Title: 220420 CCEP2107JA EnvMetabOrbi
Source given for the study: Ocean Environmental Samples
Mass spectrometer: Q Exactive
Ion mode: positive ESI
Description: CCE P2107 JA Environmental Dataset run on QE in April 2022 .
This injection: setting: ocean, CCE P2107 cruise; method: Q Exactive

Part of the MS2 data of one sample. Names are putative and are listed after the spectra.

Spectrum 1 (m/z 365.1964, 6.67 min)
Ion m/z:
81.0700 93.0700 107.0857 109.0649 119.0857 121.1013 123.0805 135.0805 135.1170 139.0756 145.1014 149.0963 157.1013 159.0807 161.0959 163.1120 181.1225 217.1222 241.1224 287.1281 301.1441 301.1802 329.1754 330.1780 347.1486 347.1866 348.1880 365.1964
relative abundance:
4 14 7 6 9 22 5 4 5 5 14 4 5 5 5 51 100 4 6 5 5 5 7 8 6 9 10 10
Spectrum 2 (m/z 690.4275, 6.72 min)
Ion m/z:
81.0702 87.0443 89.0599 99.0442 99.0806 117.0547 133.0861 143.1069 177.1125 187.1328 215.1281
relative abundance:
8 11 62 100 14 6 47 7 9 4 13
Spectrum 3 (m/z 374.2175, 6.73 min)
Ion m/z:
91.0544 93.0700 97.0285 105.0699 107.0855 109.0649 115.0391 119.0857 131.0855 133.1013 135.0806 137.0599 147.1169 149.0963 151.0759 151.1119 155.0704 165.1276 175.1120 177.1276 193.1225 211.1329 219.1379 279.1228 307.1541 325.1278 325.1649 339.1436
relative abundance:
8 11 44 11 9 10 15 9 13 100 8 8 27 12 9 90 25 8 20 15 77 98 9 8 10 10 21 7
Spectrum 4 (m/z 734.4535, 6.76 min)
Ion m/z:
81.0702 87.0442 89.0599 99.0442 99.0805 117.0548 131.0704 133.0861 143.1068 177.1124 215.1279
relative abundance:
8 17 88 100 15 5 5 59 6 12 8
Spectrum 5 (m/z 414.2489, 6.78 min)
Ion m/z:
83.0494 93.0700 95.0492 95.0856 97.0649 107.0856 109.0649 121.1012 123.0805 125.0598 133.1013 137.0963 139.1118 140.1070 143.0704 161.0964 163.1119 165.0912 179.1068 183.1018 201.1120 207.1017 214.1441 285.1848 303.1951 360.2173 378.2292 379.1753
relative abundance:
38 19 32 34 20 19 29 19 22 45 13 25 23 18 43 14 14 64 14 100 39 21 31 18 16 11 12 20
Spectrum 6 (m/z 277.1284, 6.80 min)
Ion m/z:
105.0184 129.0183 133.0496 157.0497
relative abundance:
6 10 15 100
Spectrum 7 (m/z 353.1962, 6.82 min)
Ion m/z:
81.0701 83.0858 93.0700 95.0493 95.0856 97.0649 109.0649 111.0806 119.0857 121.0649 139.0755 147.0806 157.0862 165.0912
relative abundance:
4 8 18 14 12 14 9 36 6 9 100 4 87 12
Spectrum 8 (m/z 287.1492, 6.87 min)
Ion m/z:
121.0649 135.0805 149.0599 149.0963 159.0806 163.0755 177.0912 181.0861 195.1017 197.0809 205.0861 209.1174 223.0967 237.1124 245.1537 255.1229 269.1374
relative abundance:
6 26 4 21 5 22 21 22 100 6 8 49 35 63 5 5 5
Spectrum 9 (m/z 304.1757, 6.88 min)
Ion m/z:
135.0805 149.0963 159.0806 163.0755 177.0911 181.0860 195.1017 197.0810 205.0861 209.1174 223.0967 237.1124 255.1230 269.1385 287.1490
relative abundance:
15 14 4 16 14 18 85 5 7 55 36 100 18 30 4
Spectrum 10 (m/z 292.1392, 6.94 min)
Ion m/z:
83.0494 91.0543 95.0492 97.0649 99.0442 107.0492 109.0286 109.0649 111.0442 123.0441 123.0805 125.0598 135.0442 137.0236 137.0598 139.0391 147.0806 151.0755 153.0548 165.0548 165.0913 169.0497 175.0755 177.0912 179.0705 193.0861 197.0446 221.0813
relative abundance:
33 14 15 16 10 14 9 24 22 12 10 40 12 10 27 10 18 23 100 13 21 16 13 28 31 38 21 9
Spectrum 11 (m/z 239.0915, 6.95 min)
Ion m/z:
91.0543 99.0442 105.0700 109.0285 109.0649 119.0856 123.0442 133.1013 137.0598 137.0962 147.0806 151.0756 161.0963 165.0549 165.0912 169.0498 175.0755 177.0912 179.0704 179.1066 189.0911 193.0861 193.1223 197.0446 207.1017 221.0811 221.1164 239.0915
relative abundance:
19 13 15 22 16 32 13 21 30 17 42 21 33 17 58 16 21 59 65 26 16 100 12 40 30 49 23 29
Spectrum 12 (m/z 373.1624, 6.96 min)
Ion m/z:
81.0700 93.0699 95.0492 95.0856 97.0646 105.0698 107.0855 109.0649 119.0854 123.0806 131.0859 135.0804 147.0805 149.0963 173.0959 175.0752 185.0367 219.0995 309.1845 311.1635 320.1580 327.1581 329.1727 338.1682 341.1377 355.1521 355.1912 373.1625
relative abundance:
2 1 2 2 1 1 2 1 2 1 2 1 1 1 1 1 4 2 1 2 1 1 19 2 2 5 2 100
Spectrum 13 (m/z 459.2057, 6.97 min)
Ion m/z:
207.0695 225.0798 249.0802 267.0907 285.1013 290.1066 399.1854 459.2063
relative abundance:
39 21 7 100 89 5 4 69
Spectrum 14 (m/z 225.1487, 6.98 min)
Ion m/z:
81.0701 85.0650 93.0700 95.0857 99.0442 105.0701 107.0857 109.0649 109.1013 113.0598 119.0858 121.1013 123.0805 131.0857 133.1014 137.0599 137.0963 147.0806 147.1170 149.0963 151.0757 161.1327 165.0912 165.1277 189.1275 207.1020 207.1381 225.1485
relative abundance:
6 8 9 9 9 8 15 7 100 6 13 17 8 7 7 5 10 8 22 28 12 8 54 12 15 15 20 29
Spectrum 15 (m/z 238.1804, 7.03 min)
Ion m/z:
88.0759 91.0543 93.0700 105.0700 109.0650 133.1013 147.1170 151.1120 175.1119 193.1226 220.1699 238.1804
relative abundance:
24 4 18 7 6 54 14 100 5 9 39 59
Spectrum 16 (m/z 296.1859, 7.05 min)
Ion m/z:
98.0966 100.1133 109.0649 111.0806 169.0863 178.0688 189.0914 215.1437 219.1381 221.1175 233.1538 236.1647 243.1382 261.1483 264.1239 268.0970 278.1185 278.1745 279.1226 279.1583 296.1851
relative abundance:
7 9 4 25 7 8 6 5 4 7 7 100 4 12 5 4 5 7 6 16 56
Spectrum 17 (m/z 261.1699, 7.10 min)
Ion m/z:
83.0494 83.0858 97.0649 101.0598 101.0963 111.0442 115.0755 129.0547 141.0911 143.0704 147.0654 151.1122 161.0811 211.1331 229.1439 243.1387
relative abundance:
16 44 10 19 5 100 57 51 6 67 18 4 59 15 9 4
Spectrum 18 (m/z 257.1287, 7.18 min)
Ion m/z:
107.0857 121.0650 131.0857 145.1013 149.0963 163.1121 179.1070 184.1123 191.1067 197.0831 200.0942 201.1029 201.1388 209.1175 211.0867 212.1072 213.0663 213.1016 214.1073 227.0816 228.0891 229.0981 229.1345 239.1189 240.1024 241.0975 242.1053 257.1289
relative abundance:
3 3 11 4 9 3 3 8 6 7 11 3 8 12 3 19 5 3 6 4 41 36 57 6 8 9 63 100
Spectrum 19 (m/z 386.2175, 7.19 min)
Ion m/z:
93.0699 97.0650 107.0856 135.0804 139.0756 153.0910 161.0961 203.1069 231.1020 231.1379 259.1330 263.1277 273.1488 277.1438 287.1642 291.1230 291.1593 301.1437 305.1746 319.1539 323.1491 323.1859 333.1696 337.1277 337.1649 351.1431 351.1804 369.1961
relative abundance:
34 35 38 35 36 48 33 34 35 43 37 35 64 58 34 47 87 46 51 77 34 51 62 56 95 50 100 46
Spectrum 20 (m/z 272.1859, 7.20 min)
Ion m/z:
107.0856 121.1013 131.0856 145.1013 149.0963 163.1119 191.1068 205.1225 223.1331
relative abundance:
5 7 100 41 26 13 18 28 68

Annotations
1 (365.1964): Ion formula C20H29O6+; adduct and structure open. Estimated probability 1.00.
Peak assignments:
m/z 81.0700 C6H9+
m/z 93.0700 C7H9+
m/z 107.0857 C8H11+
m/z 109.0649 C7H9O+
m/z 119.0857 C9H11+
m/z 121.1013 C9H13+
m/z 123.0805 C8H11O+
m/z 135.0805 C9H11O+
m/z 135.1170 C10H15+
m/z 139.0756 C8H11O2+
m/z 145.1014 C11H13+
m/z 149.0963 C10H13O+
m/z 157.1013 C12H13+
m/z 159.0807 C11H11O+
m/z 161.0959 C11H13O+
m/z 163.1120 C11H15O+
m/z 181.1225 C11H17O2+ (C9H12O4 lost)
m/z 217.1222 C14H17O2+ (C6H12O4 lost)
m/z 287.1281 C17H19O4+ (C3H10O2 lost)
m/z 301.1441 C18H21O4+ (C2H8O2 lost)
m/z 301.1802 C19H25O3+ (CH2O2 + H2O lost)
m/z 329.1754 C20H25O4+ (2 H2O lost)
m/z 347.1866 C20H27O5+ (H2O lost)
m/z 365.1964 precursor
2 (690.4275): Likely formula C31H60O15 ([M+NH4]+, ion C31H64NO15+). Likely class: Organooxygen compounds. Estimated probability 0.99.
Chance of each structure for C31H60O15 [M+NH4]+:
19% C#CCOCCOCCOCCOCCOCCOCCOCCOCCOCCOCCOCCOCCOCCOCCO
6% C=CC(=O)OCCOCCOCCOCCOCCOCCOCCOCCOCCOCCOCCOCCOCCOCC
75% not listed
Peak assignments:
m/z 81.0702 C6H9+
m/z 87.0443 C4H7O2+
m/z 89.0599 C4H9O2+
m/z 99.0442 C5H7O2+
m/z 99.0806 C6H11O+
m/z 117.0547 C5H9O3+
m/z 133.0861 C6H13O3+
m/z 143.1069 C8H15O2+
m/z 177.1125 C8H17O4+
m/z 187.1328 C10H19O3+
m/z 215.1281 C11H19O4+
3 (374.2175): Likely formula C18H28O7 ([M+NH4]+, ion C18H32NO7+). Estimated probability 0.99.
Peak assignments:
m/z 91.0544 C7H7+
m/z 93.0700 C7H9+
m/z 97.0285 C5H5O2+
m/z 105.0699 C8H9+
m/z 107.0855 C8H11+
m/z 109.0649 C7H9O+
m/z 115.0391 C5H7O3+
m/z 119.0857 C9H11+
m/z 131.0855 C10H11+
m/z 133.1013 C10H13+
m/z 135.0806 C9H11O+
m/z 137.0599 C8H9O2+
m/z 147.1169 C11H15+
m/z 149.0963 C10H13O+
m/z 151.0759 C9H11O2+
m/z 151.1119 C10H15O+
m/z 155.0704 C8H11O3+
m/z 165.1276 C11H17O+
m/z 175.1120 C12H15O+ (C6H17NO6 lost)
m/z 177.1276 C12H17O+ (C6H15NO6 lost)
m/z 193.1225 C12H17O2+ (C6H15NO5 lost)
m/z 211.1329 C12H19O3+ (C6H13NO4 lost)
m/z 279.1228 C15H19O5+ (C3H13NO2 lost)
m/z 307.1541 C17H23O5+ (CH9NO2 lost)
m/z 325.1649 C17H25O6+ (CH7NO lost)
4 (734.4535): Likely formula C33H64O16 ([M+NH4]+, ion C33H68NO16+).
Peak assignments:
m/z 81.0702 C6H9+
m/z 87.0442 C4H7O2+
m/z 89.0599 C4H9O2+
m/z 99.0442 C5H7O2+
m/z 99.0805 C6H11O+
m/z 117.0548 C5H9O3+
m/z 131.0704 C6H11O3+
m/z 133.0861 C6H13O3+
m/z 143.1068 C8H15O2+
m/z 177.1124 C8H17O4+
m/z 215.1279 C11H19O4+
5 (414.2489): Likely formula C21H35NO7 ([M+H]+, ion C21H36NO7+). Estimated probability 0.90.
Peak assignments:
m/z 83.0494 C5H7O+
m/z 93.0700 C7H9+
m/z 95.0492 C6H7O+
m/z 95.0856 C7H11+
m/z 97.0649 C6H9O+
m/z 107.0856 C8H11+
m/z 109.0649 C7H9O+
m/z 121.1012 C9H13+
m/z 123.0805 C8H11O+
m/z 125.0598 C7H9O2+
m/z 133.1013 C10H13+
m/z 137.0963 C9H13O+
m/z 139.1118 C9H15O+
m/z 140.1070 C8H14NO+
m/z 143.0704 C7H11O3+
m/z 161.0964 C11H13O+
m/z 163.1119 C11H15O+
m/z 165.0912 C10H13O2+
m/z 179.1068 C11H15O2+
m/z 183.1018 C10H15O3+
m/z 201.1120 C10H17O4+
m/z 207.1017 C12H15O3+
m/z 214.1441 C11H20NO3+
m/z 285.1848 C19H25O2+ (C2H11NO5 lost)
m/z 303.1951 C19H27O3+ (C2H9NO4 lost)
m/z 360.2173 C21H30NO4+ (3 H2O lost)
6 (277.1284): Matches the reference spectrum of Triethyl citrate. Formula C12H20O7, ion [M+H]+, structure CCOC(=O)CC(O)(CC(=O)OCC)C(=O)OCC. Belongs to Organic acids and derivatives / Carboxylic acids and derivatives.
Peak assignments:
m/z 105.0184 C3H5O4+ (C9H16O3 lost)
m/z 129.0183 C5H5O4+ (C7H16O3 lost)
m/z 133.0496 C5H9O4+ (C7H12O3 lost)
m/z 157.0497 C7H9O4+ (C5H12O3 lost)
7 (353.1962): Likely formula C19H28O6 ([M+H]+, ion C19H29O6+). Estimated probability 0.95.
Peak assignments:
m/z 81.0701 C6H9+
m/z 83.0858 C6H11+
m/z 93.0700 C7H9+
m/z 95.0493 C6H7O+
m/z 95.0856 C7H11+
m/z 97.0649 C6H9O+
m/z 109.0649 C7H9O+
m/z 111.0806 C7H11O+
m/z 119.0857 C9H11+
m/z 121.0649 C8H9O+
m/z 139.0755 C8H11O2+
m/z 147.0806 C10H11O+
m/z 157.0862 C8H13O3+ (C11H16O3 lost)
m/z 165.0912 C10H13O2+ (C9H16O4 lost)
8 (287.1492): Likely formula C14H22O6 ([M+H]+, ion C14H23O6+). Estimated probability 0.96.
Peak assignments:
m/z 121.0649 C8H9O+ (C6H14O5 lost)
m/z 135.0805 C9H11O+ (C5H12O5 lost)
m/z 149.0599 C9H9O2+ (C5H14O4 lost)
m/z 149.0963 C10H13O+ (C4H10O5 lost)
m/z 159.0806 C11H11O+ (C3H12O5 lost)
m/z 177.0912 C11H13O2+ (C3H10O4 lost)
m/z 181.0861 C10H13O3+ (C4H10O3 lost)
m/z 195.1017 C11H15O3+ (C3H8O3 lost)
m/z 197.0809 C10H13O4+ (C4H10O2 lost)
m/z 205.0861 C12H13O3+ (C2H10O3 lost)
m/z 209.1174 C12H17O3+ (C2H6O3 lost)
m/z 223.0967 C12H15O4+ (C2H8O2 lost)
m/z 237.1124 C13H17O4+ (CH6O2 lost)
m/z 255.1229 C13H19O5+ (CH4O lost)
9 (304.1757): Ion formula C14H26NO6+; adduct and structure open. Estimated probability 1.00.
Peak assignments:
m/z 135.0805 C9H11O+ (C5H15NO5 lost)
m/z 149.0963 C10H13O+ (C4H13NO5 lost)
m/z 159.0806 C11H11O+ (C3H15NO5 lost)
m/z 163.0755 C10H11O2+ (C4H15NO4 lost)
m/z 177.0911 C11H13O2+ (C3H13NO4 lost)
m/z 195.1017 C11H15O3+ (C3H11NO3 lost)
m/z 205.0861 C12H13O3+ (C2H13NO3 lost)
m/z 209.1174 C12H17O3+ (C2H9NO3 lost)
m/z 223.0967 C12H15O4+ (C2H11NO2 lost)
m/z 237.1124 C13H17O4+ (CH9NO2 lost)
m/z 255.1230 C13H19O5+ (CH7NO lost)
m/z 269.1385 C14H21O5+ (H2O + NH3 lost)
m/z 287.1490 C14H23O6+ (NH3 lost)
10 (292.1392): Likely formula C12H18O7 ([M+NH4]+, ion C12H22NO7+). Estimated probability 0.99.
Peak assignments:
m/z 83.0494 C5H7O+
m/z 91.0543 C7H7+
m/z 95.0492 C6H7O+ (C6H15NO6 lost)
m/z 97.0649 C6H9O+ (C6H13NO6 lost)
m/z 99.0442 C5H7O2+ (C7H15NO5 lost)
m/z 107.0492 C7H7O+ (C5H15NO6 lost)
m/z 109.0286 C6H5O2+ (C6H17NO5 lost)
m/z 109.0649 C7H9O+ (C5H13NO6 lost)
m/z 111.0442 C6H7O2+ (C6H15NO5 lost)
m/z 123.0441 C7H7O2+ (C5H15NO5 lost)
m/z 123.0805 C8H11O+ (C4H11NO6 lost)
m/z 125.0598 C7H9O2+ (C5H13NO5 lost)
m/z 135.0442 C8H7O2+ (C4H15NO5 lost)
m/z 137.0236 C7H5O3+ (C5H17NO4 lost)
m/z 137.0598 C8H9O2+ (C4H13NO5 lost)
m/z 139.0391 C7H7O3+ (C5H15NO4 lost)
m/z 147.0806 C10H11O+ (C2H11NO6 lost)
m/z 151.0755 C9H11O2+ (C3H11NO5 lost)
m/z 153.0548 C8H9O3+ (C4H13NO4 lost)
m/z 165.0548 C9H9O3+ (C3H13NO4 lost)
m/z 165.0913 C10H13O2+ (C2H9NO5 lost)
m/z 175.0755 C11H11O2+ (CH11NO5 lost)
m/z 177.0912 C11H13O2+ (CH9NO5 lost)
m/z 179.0705 C10H11O3+ (C2H11NO4 lost)
m/z 193.0861 C11H13O3+ (CH9NO4 lost)
m/z 197.0446 C9H9O5+ (C3H13NO2 lost)
m/z 221.0813 C12H13O4+ (H9NO3 lost)
11 (239.0915): Likely formula C12H14O5 ([M+H]+, ion C12H15O5+). Estimated probability 0.83.
Peak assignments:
m/z 91.0543 C7H7+ (C5H8O5 lost)
m/z 99.0442 C5H7O2+ (C7H8O3 lost)
m/z 105.0700 C8H9+ (C4H6O5 lost)
m/z 109.0285 C6H5O2+ (C6H10O3 lost)
m/z 109.0649 C7H9O+ (C5H6O4 lost)
m/z 119.0856 C9H11+ (C3H4O5 lost)
m/z 123.0442 C7H7O2+ (C5H8O3 lost)
m/z 133.1013 C10H13+ (C2H2O5 lost)
m/z 137.0598 C8H9O2+ (C4H6O3 lost)
m/z 137.0962 C9H13O+ (C3H2O4 lost)
m/z 147.0806 C10H11O+ (C2H4O4 lost)
m/z 151.0756 C9H11O2+ (C3H4O3 lost)
m/z 161.0963 C11H13O+ (CH2O4 lost)
m/z 165.0549 C9H9O3+ (C3H6O2 lost)
m/z 165.0912 C10H13O2+ (C2H2O3 lost)
m/z 169.0498 C8H9O4+ (C4H6O lost)
m/z 175.0755 C11H11O2+ (CH2O2 + H2O lost)
m/z 177.0912 C11H13O2+ (CH2O3 lost)
m/z 179.0704 C10H11O3+ (C2H4O2 lost)
m/z 193.0861 C11H13O3+ (CH2O2 lost)
m/z 197.0446 C9H9O5+ (C3H6 lost)
m/z 221.0811 C12H13O4+ (H2O lost)
m/z 239.0915 precursor
12 (373.1624): Likely formula C19H26O6 ([M+Na]+, ion C19H26NaO6+). Estimated probability 0.97.
Peak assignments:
m/z 81.0700 C6H9+
m/z 93.0699 C7H9+
m/z 95.0492 C6H7O+
m/z 95.0856 C7H11+
m/z 97.0646 C6H9O+
m/z 105.0698 C8H9+
m/z 107.0855 C8H11+
m/z 109.0649 C7H9O+
m/z 119.0854 C9H11+
m/z 123.0806 C8H11O+
m/z 131.0859 C10H11+
m/z 135.0804 C9H11O+
m/z 147.0805 C10H11O+
m/z 149.0963 C10H13O+
m/z 173.0959 C12H13O+
m/z 175.0752 C11H11O2+ (C8H15NaO4 lost)
m/z 219.0995 C11H16NaO3+ (C8H10O3 lost)
m/z 329.1727 C18H26NaO4+ (CO2 lost)
m/z 355.1521 C19H24NaO5+ (H2O lost)
m/z 373.1625 precursor
13 (459.2057): Unknown.
14 (225.1487): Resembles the [M+H]+ spectrum of 7-methylidene-10-oxo-4-propan-2-ylundec-5-enoic acid (C=C(C=CC(CCC(=O)O)C(C)C)CCC(C)=O, m/z 253.1798); the precursor differs by -C2H4. Ion C13H21O3+, neutral C13H20O3. The scaffold is a hypothesis.
Peak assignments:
m/z 81.0701 C6H9+ (C7H12O3 lost)
m/z 85.0650 C5H9O+ (C8H12O2 lost)
m/z 93.0700 C7H9+ (C6H12O3 lost)
m/z 95.0857 C7H11+ (C6H10O3 lost)
m/z 99.0442 C5H7O2+ (C8H14O lost)
m/z 105.0701 C8H9+ (C5H12O3 lost)
m/z 107.0857 C8H11+ (C5H10O3 lost)
m/z 109.0649 C7H9O+ (C6H12O2 lost)
m/z 109.1013 C8H13+ (C5H8O3 lost)
m/z 113.0598 C6H9O2+ (C7H12O lost)
m/z 119.0858 C9H11+ (C4H10O3 lost)
m/z 121.1013 C9H13+ (C4H8O3 lost)
m/z 123.0805 C8H11O+ (C5H10O2 lost)
m/z 131.0857 C10H11+ (C3H10O3 lost)
m/z 133.1014 C10H13+ (C3H8O3 lost)
m/z 137.0599 C8H9O2+ (C5H12O lost)
m/z 137.0963 C9H13O+ (C4H8O2 lost)
m/z 147.0806 C10H11O+ (C3H10O2 lost)
m/z 147.1170 C11H15+ (C2H6O3 lost)
m/z 149.0963 C10H13O+ (C3H8O2 lost)
m/z 151.0757 C9H11O2+ (C4H10O lost)
m/z 161.1327 C12H17+ (CH2O2 + H2O lost)
m/z 165.0912 C10H13O2+ (C3H8O lost)
m/z 165.1277 C11H17O+ (C2H4O2 lost)
m/z 189.1275 C13H17O+ (2 H2O lost)
m/z 207.1381 C13H19O2+ (H2O lost)
m/z 225.1485 precursor
15 (238.1804): Likely formula C14H23NO2 ([M+H]+, ion C14H24NO2+).
Peak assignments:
m/z 88.0759 C4H10NO+ (C10H14O lost)
m/z 91.0543 C7H7+ (C7H17NO2 lost)
m/z 93.0700 C7H9+ (C7H15NO2 lost)
m/z 105.0700 C8H9+ (C6H15NO2 lost)
m/z 109.0650 C7H9O+ (C7H15NO lost)
m/z 133.1013 C10H13+ (C4H11NO2 lost)
m/z 147.1170 C11H15+ (C3H9NO2 lost)
m/z 151.1120 C10H15O+ (C4H9NO lost)
m/z 175.1119 C12H15O+ (C2H9NO lost)
m/z 193.1226 C12H17O2+ (C2H7N lost)
m/z 220.1699 C14H22NO+ (H2O lost)
m/z 238.1804 precursor
16 (296.1859): Ion formula C16H26NO4+; adduct and structure open.
Peak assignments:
m/z 98.0966 C6H12N+ (C10H14O4 lost)
m/z 109.0649 C7H9O+ (C9H17NO3 lost)
m/z 111.0806 C7H11O+ (C9H15NO3 lost)
m/z 169.0863 C9H13O3+ (C7H13NO lost)
m/z 215.1437 C15H19O+ (CH7NO3 lost)
m/z 219.1381 C14H19O2+ (C2H7NO2 lost)
m/z 221.1175 C13H17O3+ (C3H9NO lost)
m/z 233.1538 C15H21O2+ (CH5NO2 lost)
m/z 236.1647 C14H22NO2+ (C2H4O2 lost)
m/z 243.1382 C16H19O2+ (2 H2O + NH3 lost)
m/z 261.1483 C16H21O3+ (H2O + NH3 lost)
m/z 278.1745 C16H24NO3+ (H2O lost)
m/z 296.1851 precursor
17 (261.1699): Likely formula C13H24O5 ([M+H]+, ion C13H25O5+).
Chance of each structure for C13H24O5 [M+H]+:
10% 6-O-(6-hydroxyhexyl) 1-O-methyl hexanedioate, COC(=O)CCCCC(=O)OCCCCCCO
90% not listed
Peak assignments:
m/z 83.0494 C5H7O+ (C8H18O4 lost)
m/z 83.0858 C6H11+ (C7H14O5 lost)
m/z 97.0649 C6H9O+ (C7H16O4 lost)
m/z 101.0598 C5H9O2+ (C8H16O3 lost)
m/z 101.0963 C6H13O+ (C7H12O4 lost)
m/z 111.0442 C6H7O2+ (C7H18O3 lost)
m/z 115.0755 C6H11O2+ (C7H14O3 lost)
m/z 129.0547 C6H9O3+ (C7H16O2 lost)
m/z 141.0911 C8H13O2+ (C5H12O3 lost)
m/z 143.0704 C7H11O3+ (C6H14O2 lost)
m/z 147.0654 C6H11O4+ (C7H14O lost)
m/z 151.1122 C10H15O+ (C3H10O4 lost)
m/z 161.0811 C7H13O4+ (C6H12O lost)
m/z 211.1331 C12H19O3+ (CH6O2 lost)
m/z 229.1439 C12H21O4+ (CH4O lost)
18 (257.1287): Ion formula C15H17N2O2+; adduct and structure open.
Peak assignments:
m/z 107.0857 C8H11+ (C7H6N2O2 lost)
m/z 121.0650 C8H9O+ (C7H8N2O lost)
m/z 131.0857 C10H11+ (C5H6N2O2 lost)
m/z 145.1013 C11H13+ (C4H4N2O2 lost)
m/z 149.0963 C10H13O+ (C5H4N2O lost)
m/z 163.1121 C11H15O+ (C4H2N2O lost)
m/z 179.1070 C11H15O2+ (C4H2N2 lost)
m/z 184.1123 C13H14N+ (C2H3NO2 lost)
m/z 191.1067 C12H15O2+ (C3H2N2 lost)
m/z 197.0831 C13H11NO+•
m/z 200.0942 C12H12N2O+•
m/z 201.1029 C12H13N2O+ (C3H4O lost)
m/z 201.1388 C13H17N2+ (C2O2 lost)
m/z 211.0867 C13H11N2O+ (C2H6O lost)
m/z 212.1072 C14H14NO+ (CH3NO lost)
m/z 213.0663 C12H9N2O2+ (C3H8 lost)
m/z 213.1016 C13H13N2O+ (C2H4O lost)
m/z 227.0816 C13H11N2O2+ (C2H6 lost)
m/z 228.0891 C13H12N2O2+•
m/z 229.0981 C13H13N2O2+ (C2H4 lost)
m/z 229.1345 C14H17N2O+ (CO lost)
m/z 239.1189 C15H15N2O+ (H2O lost)
m/z 240.1024 C15H14NO2+ (NH3 lost)
m/z 241.0975 C14H13N2O2+ (CH4 lost)
m/z 242.1053 C14H14N2O2+•
m/z 257.1289 precursor
19 (386.2175): Likely formula C19H28O7 ([M+NH4]+, ion C19H32NO7+).
Peak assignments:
m/z 93.0699 C7H9+
m/z 97.0650 C6H9O+
m/z 107.0856 C8H11+
m/z 135.0804 C9H11O+
m/z 139.0756 C8H11O2+
m/z 153.0910 C9H13O2+
m/z 161.0961 C11H13O+
m/z 203.1069 C13H15O2+ (C6H17NO5 lost)
m/z 259.1330 C16H19O3+ (C3H13NO4 lost)
m/z 273.1488 C17H21O3+ (C2H11NO4 lost)
m/z 277.1438 C16H21O4+ (C3H11NO3 lost)
m/z 287.1642 C18H23O3+ (CH9NO4 lost)
m/z 291.1230 C16H19O5+ (C3H13NO2 lost)
m/z 291.1593 C17H23O4+ (C2H9NO3 lost)
m/z 301.1437 C18H21O4+ (CH11NO3 lost)
m/z 305.1746 C18H25O4+ (CH7NO3 lost)
m/z 319.1539 C18H23O5+ (CH9NO2 lost)
m/z 323.1491 C17H23O6+ (C2H9NO lost)
m/z 323.1859 C18H27O5+ (CH5NO2 lost)
m/z 333.1696 C19H25O5+ (2 H2O + NH3 lost)
m/z 337.1649 C18H25O6+ (CH7NO lost)
m/z 351.1804 C19H27O6+ (H2O + NH3 lost)
20 (272.1859): Likely formula C14H22O4 ([M+NH4]+, ion C14H26NO4+).
Chance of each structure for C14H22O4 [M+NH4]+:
10% COC(=O)CC1CCC(=O)C1CC=CC(C)OC
90% not listed
Peak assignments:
m/z 107.0856 C8H11+ (C6H15NO4 lost)
m/z 121.1013 C9H13+ (C5H13NO4 lost)
m/z 131.0856 C10H11+ (C4H15NO4 lost)
m/z 145.1013 C11H13+ (C3H13NO4 lost)
m/z 149.0963 C10H13O+ (C4H13NO3 lost)
m/z 163.1119 C11H15O+ (C3H11NO3 lost)
m/z 191.1068 C12H15O2+ (C2H11NO2 lost)
m/z 205.1225 C13H17O2+ (CH9NO2 lost)
m/z 223.1331 C13H19O3+ (CH7NO lost)
